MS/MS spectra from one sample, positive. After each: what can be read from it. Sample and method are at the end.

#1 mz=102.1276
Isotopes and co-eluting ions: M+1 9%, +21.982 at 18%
57.0702 4 C4H9+
58.0654 4 C3H8N+
58.0735 1
60.0810 2 C3H10N+
72.0808 2 C4H10N+
74.0601 1
74.0964 12 C4H12N+
102.1277 100 precursor
Call: Ion C6H16N+, likely [M+H]+ of C6H15N; structure open. Likely class: Organonitrogen compounds. Elutes at 12.9 min.
Chance of each structure for C6H15N [M+H]+: Triethylamine, CCN(CC)CC, p=0.44; something else, p=0.56

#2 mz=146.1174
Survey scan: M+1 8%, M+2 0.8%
60.0810 7 C3H10N+
87.0440 100 C4H7O2+
146.1175 24 precursor
Call: Composition C7H16NO2+; not identified further. Elutes at 12.8 min.

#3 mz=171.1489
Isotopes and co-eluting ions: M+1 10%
55.0545 5 C4H7+
58.0654 91 C3H8N+
72.0808 3
82.0651 3
96.0807 16 C6H10N+
113.1073 7 C6H13N2+
114.0913 4 C6H12NO+
136.1121 2
153.1386 8 C9H17N2+
154.1226 22 C9H16NO+
171.1491 100 precursor
Call: Composition C9H19N2O+; not identified further. Elutes at 12.8 min.

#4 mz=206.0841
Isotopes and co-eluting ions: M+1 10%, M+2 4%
58.0654 6 C3H8N+
58.9952 4
72.0808 17 C4H10N+
76.0216 4
84.0808 3
86.9899 6 C3H3OS+
87.0263 56 C4H7S+
105.0004 5 C3H5O2S+
116.0529 6 C5H10NS+
130.0685 5 C6H12NS+
145.0317 9 C6H9O2S+
159.0474 100 C7H11O2S+
162.0583 8 C6H12NO2S+
176.0740 29 C7H14NO2S+
206.0845 9 precursor
Call: Composition C8H16NO3S+; not identified further. Likely class: Carboxylic acids and derivatives. Elutes at 12.9 min.

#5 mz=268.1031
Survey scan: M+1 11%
136.0618 100 C5H6N5+ protonated adenine
268.1036 3 precursor
Call: C10H13N5O4, seen as [M+H]+; assigned to Adenosine, Nc1ncnc2c1ncn2C1OC(CO)C(O)C1O. Likely class: Purine nucleosides. Elutes at 12.9 min.
Chance of each structure for C10H13N5O4 [M+H]+: Adenosine, Nc1ncnc2c1ncn2C1OC(CO)C(O)C1O, p=0.91; something else, p=0.09

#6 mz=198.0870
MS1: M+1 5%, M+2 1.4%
96.0555 6 C4H6N3+
138.0662 100 C6H8N3O+
139.1229 3
156.0767 5 C6H10N3O2+
180.0767 21 C8H10N3O2+
198.0872 13 precursor
Call: Ion C8H12N3O3+, likely [M+H]+ of C8H11N3O3; structure open. Elutes at 12.8 min.
Chance of each structure for C8H11N3O3 [M+H]+: 3-(2-acetamido-1H-imidazol-5-yl)propanoic acid, CC(=O)Nc1ncc(CCC(=O)O)[nH]1, p=0.49; something else, p=0.51

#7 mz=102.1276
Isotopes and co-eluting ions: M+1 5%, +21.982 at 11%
57.0702 3 C4H9+
58.0654 4 C3H8N+
58.0735 1
60.0810 5 C3H10N+
72.0808 2 C4H10N+
74.0964 11 C4H12N+
102.1277 100 precursor
Call: Ion C6H16N+, likely [M+H]+ of C6H15N; structure open. Likely class: Organonitrogen compounds. Elutes at 12.8 min.
Chance of each structure for C6H15N [M+H]+: Dipropylamine, CCCNCCC, p=0.39; Triethylamine, CCN(CC)CC, p=0.07; something else, p=0.54

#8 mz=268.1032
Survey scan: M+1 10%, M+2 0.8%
136.0618 100 C5H6N5+ protonated adenine
268.1037 2 precursor
Call: C10H13N5O4, seen as [M+H]+; assigned to Adenosine, Nc1ncnc2c1ncn2C1OC(CO)C(O)C1O. Likely class: Purine nucleosides. Elutes at 12.8 min.
Chance of each structure for C10H13N5O4 [M+H]+: Adenosine, Nc1ncnc2c1ncn2C1OC(CO)C(O)C1O, p=0.91; something else, p=0.09

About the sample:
Source: Mus musculus
Acquired on: Thermo Exactive Plus Orbitrap
Genotype: wild type
Method: HILIC, positive mode
Treatment: cystine starvation
Material: bone marrow-derived macrophages
Time: 9 h
Run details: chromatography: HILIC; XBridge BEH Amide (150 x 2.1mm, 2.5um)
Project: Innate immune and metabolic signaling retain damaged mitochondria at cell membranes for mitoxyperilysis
